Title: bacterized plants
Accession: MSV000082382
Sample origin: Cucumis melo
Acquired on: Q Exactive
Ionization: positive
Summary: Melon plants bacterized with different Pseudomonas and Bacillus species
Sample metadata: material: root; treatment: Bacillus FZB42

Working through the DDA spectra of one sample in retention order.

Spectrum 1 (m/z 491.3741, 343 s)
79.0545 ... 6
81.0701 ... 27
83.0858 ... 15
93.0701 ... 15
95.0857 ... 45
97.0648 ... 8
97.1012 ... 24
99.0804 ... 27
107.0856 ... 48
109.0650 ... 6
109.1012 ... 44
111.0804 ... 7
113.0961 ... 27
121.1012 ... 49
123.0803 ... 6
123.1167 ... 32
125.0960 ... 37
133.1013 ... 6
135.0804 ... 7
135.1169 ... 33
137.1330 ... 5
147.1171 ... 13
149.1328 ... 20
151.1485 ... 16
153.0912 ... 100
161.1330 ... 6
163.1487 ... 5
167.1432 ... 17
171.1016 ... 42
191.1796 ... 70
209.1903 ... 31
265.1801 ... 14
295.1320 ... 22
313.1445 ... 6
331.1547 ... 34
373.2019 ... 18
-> Composition C30H51O5+; not identified further. Estimated probability 0.99.

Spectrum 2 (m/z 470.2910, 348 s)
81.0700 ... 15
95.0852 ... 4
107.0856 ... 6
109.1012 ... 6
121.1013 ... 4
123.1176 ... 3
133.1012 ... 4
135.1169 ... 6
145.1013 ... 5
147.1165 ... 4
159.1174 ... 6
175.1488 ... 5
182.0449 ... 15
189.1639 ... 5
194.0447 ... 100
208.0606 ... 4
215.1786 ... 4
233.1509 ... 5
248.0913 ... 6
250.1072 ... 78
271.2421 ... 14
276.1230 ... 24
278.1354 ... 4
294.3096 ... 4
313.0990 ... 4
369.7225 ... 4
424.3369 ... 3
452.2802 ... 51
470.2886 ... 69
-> Fragment formulas: 452.2802 C28H38NO4+, 276.1230 C15H18NO4+, 250.1072 C13H16NO4+, 194.0447 C9H8NO4+, 182.0449 C8H8NO4+, 81.0700 C6H9+. Best ion formula, uncertain: C28H40NO5+. Estimated probability 0.67.

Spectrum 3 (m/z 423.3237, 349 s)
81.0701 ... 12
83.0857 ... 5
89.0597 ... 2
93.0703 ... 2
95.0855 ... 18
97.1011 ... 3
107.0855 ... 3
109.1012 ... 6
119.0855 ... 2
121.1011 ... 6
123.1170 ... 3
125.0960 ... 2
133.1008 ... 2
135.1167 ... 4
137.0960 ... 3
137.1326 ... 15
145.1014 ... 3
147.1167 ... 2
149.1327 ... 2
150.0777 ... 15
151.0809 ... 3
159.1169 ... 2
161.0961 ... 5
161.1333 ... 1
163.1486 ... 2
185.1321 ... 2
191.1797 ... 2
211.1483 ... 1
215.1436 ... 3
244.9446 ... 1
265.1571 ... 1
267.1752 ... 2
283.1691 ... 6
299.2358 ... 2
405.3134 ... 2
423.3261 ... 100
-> Composition C29H43O2+; not identified further. Estimated probability 0.93.

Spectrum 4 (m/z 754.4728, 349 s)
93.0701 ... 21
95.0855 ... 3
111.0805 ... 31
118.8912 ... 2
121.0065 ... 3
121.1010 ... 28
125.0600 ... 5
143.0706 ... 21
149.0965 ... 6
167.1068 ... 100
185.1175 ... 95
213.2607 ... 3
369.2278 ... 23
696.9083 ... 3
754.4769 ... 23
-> Fragments: 185.1175 C10H17O3+, 167.1068 C10H15O2+, 121.1010 C9H13+, 111.0805 C7H11O+. Ion C40H68NO12+, likely [M+NH4]+ of C40H64O12; structure open. Estimated probability 0.98.
Possible structures for C40H64O12 [M+NH4]+ (probability): Nonactin, CC1CC2CCC(O2)C(C)C(=O)OC(C)CC2CCC(O2)C(C)C(=O)OC(C)CC2CCC(O2)C(C)C(=O)OC(C)CC2CCC(O2)C(C)C(=O)O1: 0.30; none of these: 0.70

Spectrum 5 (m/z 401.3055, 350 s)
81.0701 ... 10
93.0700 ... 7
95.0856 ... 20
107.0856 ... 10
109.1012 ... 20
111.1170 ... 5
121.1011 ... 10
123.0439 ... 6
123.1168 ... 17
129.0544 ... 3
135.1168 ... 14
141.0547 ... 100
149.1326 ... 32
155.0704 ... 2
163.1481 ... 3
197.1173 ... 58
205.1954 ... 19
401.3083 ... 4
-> Composition C26H41O3+; not identified further. Class: Prenol lipids. Estimated probability 1.00.

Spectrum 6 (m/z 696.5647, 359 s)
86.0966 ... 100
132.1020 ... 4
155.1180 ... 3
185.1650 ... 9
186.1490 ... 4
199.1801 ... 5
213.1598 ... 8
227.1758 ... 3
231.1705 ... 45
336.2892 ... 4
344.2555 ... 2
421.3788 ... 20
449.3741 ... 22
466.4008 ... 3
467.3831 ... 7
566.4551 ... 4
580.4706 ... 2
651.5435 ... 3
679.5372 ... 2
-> Ion C38H74N5O6+, likely [M+NH4]+ of C38H70N4O6; structure open. Estimated probability 0.91.

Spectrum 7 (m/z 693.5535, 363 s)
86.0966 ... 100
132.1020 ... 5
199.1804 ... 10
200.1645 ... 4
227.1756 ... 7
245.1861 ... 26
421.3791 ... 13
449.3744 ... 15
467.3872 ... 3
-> Ion C39H73N4O6+, likely [M+H]+ of C39H72N4O6; structure open. Class: Peptidomimetics. Estimated probability 0.94.

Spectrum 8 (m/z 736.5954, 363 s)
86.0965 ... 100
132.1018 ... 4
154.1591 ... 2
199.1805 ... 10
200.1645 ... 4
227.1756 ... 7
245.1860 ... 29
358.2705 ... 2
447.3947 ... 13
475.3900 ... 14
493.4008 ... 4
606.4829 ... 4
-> Unassigned.

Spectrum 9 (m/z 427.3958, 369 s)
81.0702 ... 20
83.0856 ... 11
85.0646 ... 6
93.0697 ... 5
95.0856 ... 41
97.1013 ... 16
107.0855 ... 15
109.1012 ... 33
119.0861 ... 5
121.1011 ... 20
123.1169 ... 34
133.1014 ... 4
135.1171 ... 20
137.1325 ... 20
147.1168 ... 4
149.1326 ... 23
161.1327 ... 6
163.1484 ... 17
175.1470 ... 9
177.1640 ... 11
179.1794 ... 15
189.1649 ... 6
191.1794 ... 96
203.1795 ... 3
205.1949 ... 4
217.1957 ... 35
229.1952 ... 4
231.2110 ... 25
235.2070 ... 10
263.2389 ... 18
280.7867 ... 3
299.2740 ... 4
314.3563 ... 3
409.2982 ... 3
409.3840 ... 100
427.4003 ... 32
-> Ion C30H51O+, likely [M+H]+ of C30H50O; structure open. Estimated probability 0.97.

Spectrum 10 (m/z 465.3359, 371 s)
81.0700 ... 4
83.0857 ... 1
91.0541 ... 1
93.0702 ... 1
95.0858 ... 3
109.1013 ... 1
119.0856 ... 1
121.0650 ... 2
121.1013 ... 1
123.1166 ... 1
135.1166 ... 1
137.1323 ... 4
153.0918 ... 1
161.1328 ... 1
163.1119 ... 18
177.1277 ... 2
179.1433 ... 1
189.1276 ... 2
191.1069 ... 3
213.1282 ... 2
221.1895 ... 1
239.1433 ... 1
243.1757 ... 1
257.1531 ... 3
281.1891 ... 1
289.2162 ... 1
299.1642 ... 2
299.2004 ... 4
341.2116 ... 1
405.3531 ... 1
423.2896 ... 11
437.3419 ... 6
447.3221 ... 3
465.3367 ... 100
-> Composition C31H45O3+; not identified further. Class: Prenol lipids. Estimated probability 0.98.

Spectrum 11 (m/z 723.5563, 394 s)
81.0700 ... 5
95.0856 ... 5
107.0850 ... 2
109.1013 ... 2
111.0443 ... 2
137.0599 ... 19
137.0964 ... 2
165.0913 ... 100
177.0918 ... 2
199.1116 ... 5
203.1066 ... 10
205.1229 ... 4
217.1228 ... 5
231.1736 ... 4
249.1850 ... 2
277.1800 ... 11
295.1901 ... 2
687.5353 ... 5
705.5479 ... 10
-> Fragments: 277.1800 C17H25O3+, 165.0913 C10H13O2+, 137.0599 C8H9O2+. C46H75O6+ fits the precursor and fragments; [M+H]+ of C46H74O6. Structure not assigned.

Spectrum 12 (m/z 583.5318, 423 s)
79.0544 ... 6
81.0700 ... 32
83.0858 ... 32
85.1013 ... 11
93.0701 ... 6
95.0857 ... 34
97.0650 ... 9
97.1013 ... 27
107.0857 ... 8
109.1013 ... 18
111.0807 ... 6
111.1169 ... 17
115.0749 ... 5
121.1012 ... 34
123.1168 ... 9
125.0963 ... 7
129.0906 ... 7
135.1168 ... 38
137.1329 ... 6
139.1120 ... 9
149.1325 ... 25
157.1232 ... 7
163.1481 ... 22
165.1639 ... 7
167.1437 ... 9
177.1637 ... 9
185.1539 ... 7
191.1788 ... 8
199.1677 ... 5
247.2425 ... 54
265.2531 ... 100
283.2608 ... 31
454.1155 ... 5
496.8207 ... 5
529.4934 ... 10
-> Main product ions: 265.2531 C18H33O+, 247.2425 C18H31+, 135.1168 C10H15+, 95.0857 C7H11+. Ion C36H71O5+, likely [M+H]+ of C36H70O5; structure open. Class: Fatty Acyls. Estimated probability 0.92.
Possible structures for C36H70O5 [M+H]+ (probability): 12-(12-hydroxyoctadecanoyloxy)octadecanoic acid, CCCCCCC(O)CCCCCCCCCCC(=O)OC(CCCCCC)CCCCCCCCCCC(=O)O: 0.16; 12-(7-hydroxyoctadecanoyloxy)octadecanoic acid, CCCCCCCCCCCC(O)CCCCCC(=O)OC(CCCCCC)CCCCCCCCCCC(=O)O: 0.05; 8-hydroxyoctadecanoyl 8-hydroxyoctadecanoate, CCCCCCCCCCC(O)CCCCCCC(=O)OC(=O)CCCCCCC(O)CCCCCCCCCC: 0.03; none of these: 0.76

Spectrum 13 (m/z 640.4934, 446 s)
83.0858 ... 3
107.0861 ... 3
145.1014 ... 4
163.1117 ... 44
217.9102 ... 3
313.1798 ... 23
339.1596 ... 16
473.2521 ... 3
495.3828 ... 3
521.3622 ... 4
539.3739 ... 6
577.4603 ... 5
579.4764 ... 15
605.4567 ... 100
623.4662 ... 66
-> Best ion formula, uncertain: C40H66NO5+. Estimated probability 0.60.

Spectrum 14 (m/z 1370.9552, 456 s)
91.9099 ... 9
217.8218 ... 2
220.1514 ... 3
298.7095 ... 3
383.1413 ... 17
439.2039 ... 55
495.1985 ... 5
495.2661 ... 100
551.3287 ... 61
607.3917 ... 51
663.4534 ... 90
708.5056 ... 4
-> Not annotated.

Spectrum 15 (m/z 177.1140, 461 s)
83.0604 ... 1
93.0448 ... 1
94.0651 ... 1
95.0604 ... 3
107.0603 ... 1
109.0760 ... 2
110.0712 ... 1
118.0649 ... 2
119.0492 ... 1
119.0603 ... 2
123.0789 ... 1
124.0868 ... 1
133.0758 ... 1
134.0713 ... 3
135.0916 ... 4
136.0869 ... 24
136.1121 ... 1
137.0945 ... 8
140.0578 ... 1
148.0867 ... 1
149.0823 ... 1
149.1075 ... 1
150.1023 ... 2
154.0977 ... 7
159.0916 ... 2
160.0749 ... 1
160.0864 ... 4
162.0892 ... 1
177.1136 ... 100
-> Fragment formulas: 160.0864 C9H10N3+, 136.0869 C7H10N3+, 135.0916 C8H11N2+, 95.0604 C5H7N2+. Composition C9H13N4+; not identified further. Estimated probability 1.00.

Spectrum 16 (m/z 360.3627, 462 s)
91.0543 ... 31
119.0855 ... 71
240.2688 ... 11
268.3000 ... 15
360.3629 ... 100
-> Assigned ions: 119.0855 C9H11+, 91.0543 C7H7+. Ion C25H46N+, likely [M]+ of C25H46N; structure open. Estimated probability 0.96.
Possible structures for C25H46N [M]+ (probability): (4-ethylphenyl)methyl-dimethyl-tetradecylazanium, CCCCCCCCCCCCCC[N+](C)(C)Cc1ccc(CC)cc1: 0.49; Cetalkonium, CCCCCCCCCCCCCCCC[N+](C)(C)Cc1ccccc1: 0.13; none of these: 0.38
